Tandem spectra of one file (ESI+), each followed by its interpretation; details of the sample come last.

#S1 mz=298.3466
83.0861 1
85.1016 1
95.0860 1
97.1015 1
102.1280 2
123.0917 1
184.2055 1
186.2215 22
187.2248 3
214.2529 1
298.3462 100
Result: The ion is C20H44N+. Likely class: Organonitrogen compounds. Estimated probability 0.97. Retention 9.1 min.
Assigned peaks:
  102.1280: C6H16N+
  186.2215: C12H28N+
  298.3462: C20H44N+ (precursor)

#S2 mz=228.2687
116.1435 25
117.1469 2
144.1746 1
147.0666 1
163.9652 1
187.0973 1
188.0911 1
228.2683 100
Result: The ion is C15H34N+. Likely class: Organonitrogen compounds. Estimated probability 1.00. Retention 9.1 min.
Assigned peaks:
  116.1435: C7H18N+
  228.2683: C15H34N+ (precursor)

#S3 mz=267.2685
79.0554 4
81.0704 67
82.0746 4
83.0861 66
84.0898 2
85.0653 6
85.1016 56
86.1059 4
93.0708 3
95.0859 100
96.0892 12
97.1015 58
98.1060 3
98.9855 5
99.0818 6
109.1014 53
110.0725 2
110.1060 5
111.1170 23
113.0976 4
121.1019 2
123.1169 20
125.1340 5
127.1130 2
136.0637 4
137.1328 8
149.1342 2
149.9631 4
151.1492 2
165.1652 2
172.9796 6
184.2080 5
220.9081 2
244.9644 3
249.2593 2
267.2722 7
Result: The ion is C18H35O+. Estimated probability 1.00. Retention 9.0 min.
Assigned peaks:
  81.0704: C6H9+
  83.0861: C6H11+
  85.0653: C5H9O+
  85.1016: C6H13+
  95.0859: C7H11+
  97.1015: C7H13+
  109.1014: C8H13+
  111.1170: C8H15+
  137.1328: C10H17+

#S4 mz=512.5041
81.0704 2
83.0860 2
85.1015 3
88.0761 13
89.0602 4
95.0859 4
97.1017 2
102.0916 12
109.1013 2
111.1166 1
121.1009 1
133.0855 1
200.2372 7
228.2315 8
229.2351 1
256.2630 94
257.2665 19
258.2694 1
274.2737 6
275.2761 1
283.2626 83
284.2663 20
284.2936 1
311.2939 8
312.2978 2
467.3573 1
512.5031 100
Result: The ion is C32H66NO3+. Estimated probability 0.99. Retention 9.2 min.
Assigned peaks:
  88.0761: C4H10NO+
  95.0859: C7H11+
  102.0916: C5H12NO+
  200.2372: C13H30N+
  256.2630: C16H34NO+
  274.2737: C16H36NO2+
  283.2626: C18H35O2+
  311.2939: C20H39O2+
  512.5031: C32H66NO3+ (precursor)

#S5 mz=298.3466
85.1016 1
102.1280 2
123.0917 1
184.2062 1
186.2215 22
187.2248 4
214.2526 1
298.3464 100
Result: The ion is C20H44N+. Likely class: Organonitrogen compounds. Estimated probability 0.97. Retention 9.2 min.
Assigned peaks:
  102.1280: C6H16N+
  186.2215: C12H28N+
  298.3464: C20H44N+ (precursor)

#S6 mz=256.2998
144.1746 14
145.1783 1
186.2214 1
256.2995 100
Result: The ion is C17H38N+. Likely class: Organonitrogen compounds. Estimated probability 1.00. Retention 9.0 min.
Assigned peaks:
  144.1746: C9H22N+
  186.2214: C12H28N+ (C5H10 lost)
  256.2995: C17H38N+ (precursor)

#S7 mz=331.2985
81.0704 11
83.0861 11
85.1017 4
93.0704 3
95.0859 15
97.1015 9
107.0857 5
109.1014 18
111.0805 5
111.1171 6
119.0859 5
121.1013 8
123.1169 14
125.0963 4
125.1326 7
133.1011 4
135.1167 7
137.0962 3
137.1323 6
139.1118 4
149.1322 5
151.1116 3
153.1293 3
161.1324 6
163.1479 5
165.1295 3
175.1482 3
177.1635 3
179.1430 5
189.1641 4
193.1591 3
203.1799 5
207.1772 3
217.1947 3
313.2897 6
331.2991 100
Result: Formula only (level 4): ion C23H39O+; adduct uncertain. Retention 9.0 min.
Assigned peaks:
  81.0704: C6H9+
  83.0861: C6H11+
  85.1017: C6H13+
  93.0704: C7H9+
  95.0859: C7H11+
  97.1015: C7H13+
  107.0857: C8H11+
  109.1014: C8H13+
  111.0805: C7H11O+
  111.1171: C8H15+
  119.0859: C9H11+
  121.1013: C9H13+
  125.0963: C8H13O+
  125.1326: C9H17+
  133.1011: C10H13+
  135.1167: C10H15+
  137.0962: C9H13O+
  137.1323: C10H17+
  139.1118: C9H15O+
  149.1322: C11H17+
  151.1116: C10H15O+
  161.1324: C12H17+
  163.1479: C12H19+
  175.1482: C13H19+
  177.1635: C13H21+
  179.1430: C12H19O+
  189.1641: C14H21+
  193.1591: C13H21O+
  203.1799: C15H23+
  217.1947: C16H25+
  313.2897: C23H37+ (H2O lost)
  331.2991: C23H39O+ (precursor)

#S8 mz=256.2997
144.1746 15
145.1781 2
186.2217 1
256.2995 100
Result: The ion is C17H38N+. Likely class: Organonitrogen compounds. Estimated probability 1.00. Retention 9.3 min.
Assigned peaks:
  144.1746: C9H22N+
  186.2217: C12H28N+ (C5H10 lost)
  256.2995: C17H38N+ (precursor)

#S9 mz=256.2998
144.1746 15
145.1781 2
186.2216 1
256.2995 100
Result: The ion is C17H38N+. Likely class: Organonitrogen compounds. Estimated probability 1.00. Retention 9.2 min.
Assigned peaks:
  144.1746: C9H22N+
  186.2216: C12H28N+ (C5H10 lost)
  256.2995: C17H38N+ (precursor)

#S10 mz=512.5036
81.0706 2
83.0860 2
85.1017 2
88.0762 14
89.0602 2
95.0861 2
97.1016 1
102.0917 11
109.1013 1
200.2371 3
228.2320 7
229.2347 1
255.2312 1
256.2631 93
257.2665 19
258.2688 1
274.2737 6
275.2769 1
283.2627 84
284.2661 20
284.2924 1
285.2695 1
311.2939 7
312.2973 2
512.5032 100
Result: The ion is C32H66NO3+. Estimated probability 0.99. Retention 9.1 min.
Assigned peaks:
  88.0762: C4H10NO+
  102.0917: C5H12NO+
  228.2320: C14H30NO+
  256.2631: C16H34NO+
  274.2737: C16H36NO2+
  283.2627: C18H35O2+
  311.2939: C20H39O2+
  512.5032: C32H66NO3+ (precursor)

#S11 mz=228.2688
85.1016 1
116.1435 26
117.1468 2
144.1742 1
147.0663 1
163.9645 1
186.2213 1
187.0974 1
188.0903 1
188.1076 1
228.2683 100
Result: The ion is C15H34N+. Likely class: Organonitrogen compounds. Estimated probability 0.98. Retention 9.2 min.
Assigned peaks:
  116.1435: C7H18N+
  228.2683: C15H34N+ (precursor)

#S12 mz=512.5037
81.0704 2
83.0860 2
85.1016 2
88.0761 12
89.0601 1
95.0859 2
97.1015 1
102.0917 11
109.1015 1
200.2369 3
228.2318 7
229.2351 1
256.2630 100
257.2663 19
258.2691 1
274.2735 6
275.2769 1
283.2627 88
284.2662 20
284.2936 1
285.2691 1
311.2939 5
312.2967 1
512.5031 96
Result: The ion is C32H66NO3+. Estimated probability 0.99. Retention 9.0 min.
Assigned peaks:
  88.0761: C4H10NO+
  102.0917: C5H12NO+
  228.2318: C14H30NO+
  256.2630: C16H34NO+
  274.2735: C16H36NO2+
  283.2627: C18H35O2+
  311.2939: C20H39O2+
  512.5031: C32H66NO3+ (precursor)

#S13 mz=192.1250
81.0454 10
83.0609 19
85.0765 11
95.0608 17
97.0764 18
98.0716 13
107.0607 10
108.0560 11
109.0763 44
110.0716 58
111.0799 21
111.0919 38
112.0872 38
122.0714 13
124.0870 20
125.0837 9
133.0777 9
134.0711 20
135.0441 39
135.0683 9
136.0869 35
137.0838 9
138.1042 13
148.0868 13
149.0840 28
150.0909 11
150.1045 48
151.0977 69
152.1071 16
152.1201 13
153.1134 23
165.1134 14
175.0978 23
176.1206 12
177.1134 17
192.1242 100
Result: The ion is C9H14N5+. Estimated probability 0.96. Retention 9.2 min.
Assigned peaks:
  81.0454: C4H5N2+
  83.0609: C4H7N2+
  85.0765: C4H9N2+
  95.0608: C5H7N2+ (C4H7N3 lost)
  97.0764: C5H9N2+ (C4H5N3 lost)
  98.0716: C4H8N3+ (C5H6N2 lost)
  107.0607: C6H7N2+ (C3H7N3 lost)
  108.0560: C5H6N3+ (C4H8N2 lost)
  109.0763: C6H9N2+ (C3H5N3 lost)
  110.0716: C5H8N3+ (C4H6N2 lost)
  111.0919: C6H11N2+ (C3H3N3 lost)
  112.0872: C5H10N3+ (C4H4N2 lost)
  122.0714: C6H8N3+ (C3H6N2 lost)
  124.0870: C6H10N3+ (C3H4N2 lost)
  134.0711: C7H8N3+ (C2H6N2 lost)
  136.0869: C7H10N3+ (C2H4N2 lost)
  148.0868: C8H10N3+ (CH4N2 lost)
  150.0909: C7H10N4+•
  151.0977: C7H11N4+ (C2H3N lost)
  153.1134: C7H13N4+ (C2HN lost)
  165.1134: C8H13N4+ (HCN lost)
  175.0978: C9H11N4+ (NH3 lost)
  192.1242: C9H14N5+ (precursor)

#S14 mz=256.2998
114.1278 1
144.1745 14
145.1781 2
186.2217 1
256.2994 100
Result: The ion is C17H38N+. Likely class: Organonitrogen compounds. Estimated probability 1.00. Retention 9.1 min.
Assigned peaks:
  114.1278: C7H16N+
  144.1745: C9H22N+
  186.2217: C12H28N+ (C5H10 lost)
  256.2994: C17H38N+ (precursor)

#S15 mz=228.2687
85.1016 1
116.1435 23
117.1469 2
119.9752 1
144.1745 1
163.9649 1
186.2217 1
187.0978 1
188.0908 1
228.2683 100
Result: The ion is C15H34N+. Estimated probability 0.98. Retention 9.0 min.
Assigned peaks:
  116.1435: C7H18N+
  228.2683: C15H34N+ (precursor)

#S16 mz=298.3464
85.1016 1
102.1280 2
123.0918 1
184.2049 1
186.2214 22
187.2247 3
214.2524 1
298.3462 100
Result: The ion is C20H44N+. Likely class: Organonitrogen compounds. Estimated probability 0.97. Retention 9.3 min.
Assigned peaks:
  102.1280: C6H16N+
  186.2214: C12H28N+
  298.3462: C20H44N+ (precursor)

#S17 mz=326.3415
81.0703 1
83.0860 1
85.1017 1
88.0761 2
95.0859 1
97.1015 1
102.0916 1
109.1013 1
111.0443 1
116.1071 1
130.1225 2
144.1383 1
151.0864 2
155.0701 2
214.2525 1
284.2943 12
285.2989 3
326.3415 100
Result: Ion C21H44NO+, likely [M+H]+ of C21H43NO; structure open. Likely class: Fatty Acyls. Estimated probability 0.97. Retention 9.1 min.
Candidates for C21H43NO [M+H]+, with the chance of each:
  N-propyloctadecanamide, CCCCCCCCCCCCCCCCCC(=O)NCCC (19%)
  henicosanamide, CCCCCCCCCCCCCCCCCCCCC(N)=O (5%)
  other (76%)
Assigned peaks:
  81.0703: C6H9+
  83.0860: C6H11+
  85.1017: C6H13+
  88.0761: C4H10NO+
  95.0859: C7H11+
  97.1015: C7H13+
  102.0916: C5H12NO+
  109.1013: C8H13+
  116.1071: C6H14NO+
  130.1225: C7H16NO+
  144.1383: C8H18NO+
  214.2525: C14H32N+
  284.2943: C18H38NO+ (C3H6 lost)
  326.3415: C21H44NO+ (precursor)

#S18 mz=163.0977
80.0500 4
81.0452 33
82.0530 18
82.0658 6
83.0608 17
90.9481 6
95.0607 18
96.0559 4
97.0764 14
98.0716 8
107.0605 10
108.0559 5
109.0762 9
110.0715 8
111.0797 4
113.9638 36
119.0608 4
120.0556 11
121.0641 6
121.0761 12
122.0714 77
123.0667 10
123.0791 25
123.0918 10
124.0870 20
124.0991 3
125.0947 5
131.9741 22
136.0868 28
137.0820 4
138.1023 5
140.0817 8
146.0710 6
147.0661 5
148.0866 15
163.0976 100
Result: The ion is C8H11N4+. Estimated probability 0.99. Retention 9.2 min.
Assigned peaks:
  80.0500: C5H6N+ (C3H5N3 lost)
  81.0452: C4H5N2+ (C4H6N2 lost)
  82.0658: C5H8N+ (C3H3N3 lost)
  83.0608: C4H7N2+ (C4H4N2 lost)
  95.0607: C5H7N2+ (C3H4N2 lost)
  96.0559: C4H6N3+ (C4H5N lost)
  97.0764: C5H9N2+ (C3H2N2 lost)
  98.0716: C4H8N3+ (C4H3N lost)
  107.0605: C6H7N2+ (C2H4N2 lost)
  108.0559: C5H6N3+ (C3H5N lost)
  109.0762: C6H9N2+ (C2H2N2 lost)
  110.0715: C5H8N3+ (C3H3N lost)
  119.0608: C7H7N2+ (CH4N2 lost)
  120.0556: C6H6N3+ (C2H5N lost)
  121.0761: C7H9N2+ (CH2N2 lost)
  122.0714: C6H8N3+ (C2H3N lost)
  123.0667: C5H7N4+ (C3H4 lost)
  123.0791: C6H9N3+•
  123.0918: C7H11N2+ (CN2 lost)
  124.0870: C6H10N3+ (C2HN lost)
  136.0868: C7H10N3+ (HCN lost)
  137.0820: C6H9N4+ (C2H2 lost)
  146.0710: C8H8N3+ (NH3 lost)
  147.0661: C7H7N4+ (CH4 lost)
  163.0976: C8H11N4+ (precursor)

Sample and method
Acquired on: Q Exactive
Study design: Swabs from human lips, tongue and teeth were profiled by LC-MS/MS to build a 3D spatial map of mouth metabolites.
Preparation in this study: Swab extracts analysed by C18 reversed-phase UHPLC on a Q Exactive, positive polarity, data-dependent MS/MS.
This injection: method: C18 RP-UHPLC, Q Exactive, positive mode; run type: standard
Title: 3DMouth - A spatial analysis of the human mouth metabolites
